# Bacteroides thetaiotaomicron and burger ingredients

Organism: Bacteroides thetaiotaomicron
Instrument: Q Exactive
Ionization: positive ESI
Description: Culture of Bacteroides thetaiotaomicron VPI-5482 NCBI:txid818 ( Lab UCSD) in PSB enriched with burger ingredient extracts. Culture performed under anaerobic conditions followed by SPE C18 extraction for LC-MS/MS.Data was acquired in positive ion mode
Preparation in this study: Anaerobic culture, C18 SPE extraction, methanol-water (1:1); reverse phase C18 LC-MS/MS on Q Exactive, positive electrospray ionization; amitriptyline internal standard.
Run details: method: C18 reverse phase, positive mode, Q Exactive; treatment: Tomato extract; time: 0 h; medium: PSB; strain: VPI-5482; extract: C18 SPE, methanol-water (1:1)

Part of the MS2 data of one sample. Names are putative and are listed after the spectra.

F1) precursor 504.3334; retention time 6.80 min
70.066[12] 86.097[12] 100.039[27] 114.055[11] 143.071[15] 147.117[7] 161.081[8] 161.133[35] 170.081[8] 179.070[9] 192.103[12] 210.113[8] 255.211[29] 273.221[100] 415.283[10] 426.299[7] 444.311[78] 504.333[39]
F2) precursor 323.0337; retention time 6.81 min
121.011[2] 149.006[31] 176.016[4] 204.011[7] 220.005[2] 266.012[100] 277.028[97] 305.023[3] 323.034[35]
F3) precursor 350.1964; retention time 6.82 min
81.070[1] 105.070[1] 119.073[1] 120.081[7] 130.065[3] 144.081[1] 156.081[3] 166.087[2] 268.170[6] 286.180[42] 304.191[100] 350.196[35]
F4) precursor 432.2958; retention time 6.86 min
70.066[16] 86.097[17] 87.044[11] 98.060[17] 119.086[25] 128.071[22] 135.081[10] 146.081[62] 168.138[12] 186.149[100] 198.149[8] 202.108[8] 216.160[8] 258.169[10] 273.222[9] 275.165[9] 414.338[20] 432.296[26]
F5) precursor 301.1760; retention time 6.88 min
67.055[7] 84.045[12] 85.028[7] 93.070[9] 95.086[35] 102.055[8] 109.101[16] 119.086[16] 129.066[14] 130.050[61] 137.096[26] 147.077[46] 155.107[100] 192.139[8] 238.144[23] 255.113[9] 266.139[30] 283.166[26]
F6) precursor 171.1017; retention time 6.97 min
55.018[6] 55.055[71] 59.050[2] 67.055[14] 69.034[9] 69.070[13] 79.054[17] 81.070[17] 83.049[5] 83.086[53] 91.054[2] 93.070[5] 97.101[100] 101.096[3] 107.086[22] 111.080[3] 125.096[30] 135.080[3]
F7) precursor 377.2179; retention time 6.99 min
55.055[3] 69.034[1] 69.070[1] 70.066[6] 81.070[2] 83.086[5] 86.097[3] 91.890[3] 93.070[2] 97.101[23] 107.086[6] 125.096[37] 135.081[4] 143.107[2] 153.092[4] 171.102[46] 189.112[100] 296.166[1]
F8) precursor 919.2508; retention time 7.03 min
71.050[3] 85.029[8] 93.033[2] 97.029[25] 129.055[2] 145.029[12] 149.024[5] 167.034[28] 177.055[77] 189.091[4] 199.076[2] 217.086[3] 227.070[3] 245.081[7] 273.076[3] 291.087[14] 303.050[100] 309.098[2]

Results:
F1 (504.3334): C29H46NO6+; most likely C29H45NO6 as [M+H]+. No structure assigned. Class: Steroids and steroid derivatives.
Candidates for C29H45NO6 [M+H]+, with the chance of each: CC(=O)OC1CC(C(=O)O)CNC12OC1CC3C4CCC5CC(O)CCC5(C)C4CCC3(C)C1C2C (in silico) (11%); none of these (89%)
Peak assignments: 504.333: C29H46NO6+ (precursor); 444.311: C27H42NO4+ loss of C2H4O2; 415.283: C26H39O4+ loss of C3H7NO2; 273.221: C19H29O+; 255.211: C19H27+; 210.113: C11H16NO3+; 192.103: C11H14NO2+; 179.070: C10H11O3+; 170.081: C8H12NO3+; 161.133: C12H17+; 161.081: C7H13O4+; 147.117: C11H15+; 143.071: C7H11O3+; 114.055: C5H8NO2+; 100.039: C4H6NO2+; 86.097: C5H12N+; 70.066: C4H8N+
F2 (323.0337): C13H11N2O6S+; most likely C13H10N2O6S as [M+H]+. No structure assigned. Class: Carboxylic acids and derivatives.
Peak assignments: 323.034: C13H11N2O6S+ (precursor); 277.028: C12H9N2O4S+ loss of CH2O2; 266.012: C11H8NO5S+ loss of C2H3NO; 204.011: C10H6NO2S+; 176.016: C9H6NOS+; 149.006: C8H5OS+
F3 (350.1964): C19H28NO5+; most likely C19H27NO5 as [M+H]+. No structure assigned. Class: Carboxylic acids and derivatives.
Peak assignments: 350.196: C19H28NO5+ (precursor); 304.191: C18H26NO3+ loss of CH2O2; 286.180: C18H24NO2+ loss of CH2O2 + H2O; 268.170: C18H22NO+ loss of CH6O4; 120.081: C8H10N+
F4 (432.2958): Best ion formula, uncertain: C22H42NO7+.
Peak assignments: 432.296: C22H42NO7+ (precursor); 273.222: C19H29O+; 258.169: C13H24NO4+; 216.160: C11H22NO3+; 202.108: C9H16NO4+; 198.149: C11H20NO2+; 186.149: C10H20NO2+; 168.138: C10H18NO+; 146.081: C6H12NO3+; 135.081: C9H11O+; 128.071: C6H10NO2+; 119.086: C9H11+; 98.060: C5H8NO+; 87.044: C4H7O2+; 86.097: C5H12N+; 70.066: C4H8N+
F5 (301.1760): C14H25N2O5+; most likely C14H24N2O5 as [M+H]+. No structure assigned. Class: Carboxylic acids and derivatives. Estimated probability 0.96.
Peak assignments: 283.166: C14H23N2O4+ loss of H2O; 266.139: C14H20NO4+ loss of H2O + NH3; 238.144: C13H20NO3+ loss of CH5NO2; 192.139: C12H18NO+; 155.107: C9H15O2+; 147.077: C5H11N2O3+; 137.096: C9H13O+; 130.050: C5H8NO3+; 129.066: C5H9N2O2+; 119.086: C9H11+; 109.101: C8H13+; 102.055: C4H8NO2+; 95.086: C7H11+; 93.070: C7H9+; 85.028: C4H5O2+; 84.045: C4H6NO+; 67.055: C5H7+
F6 (171.1017): Composition C9H15O3+; not identified further. Class: Lactones. Estimated probability 1.00.
Peak assignments: 125.096: C8H13O+ loss of CH2O2; 107.086: C8H11+ loss of CH2O2 + H2O; 97.101: C7H13+ loss of C2H2O3; 93.070: C7H9+ loss of C2H6O3; 83.086: C6H11+ loss of C3H4O3; 83.049: C5H7O+ loss of C4H8O2; 81.070: C6H9+ loss of C3H6O3; 79.054: C6H7+ loss of C3H8O3; 69.070: C5H9+; 69.034: C4H5O+; 67.055: C5H7+; 55.055: C4H7+; 55.018: C3H3O+
F7 (377.2179): Composition C18H33O8+; not identified further. Class: Fatty Acyls. Estimated probability 1.00.
Peak assignments: 189.112: C9H17O4+; 171.102: C9H15O3+; 153.092: C9H13O2+; 135.081: C9H11O+; 125.096: C8H13O+; 107.086: C8H11+; 97.101: C7H13+; 83.086: C6H11+
F8 (919.2508): Composition C42H47O23+; not identified further. Class: Flavonoids.
Peak assignments: 303.050: C15H11O7+; 291.087: C15H15O6+; 245.081: C14H13O4+; 177.055: C10H9O3+; 167.034: C8H7O4+; 149.024: C8H5O3+; 145.029: C9H5O2+; 97.029: C5H5O2+; 85.029: C4H5O2+
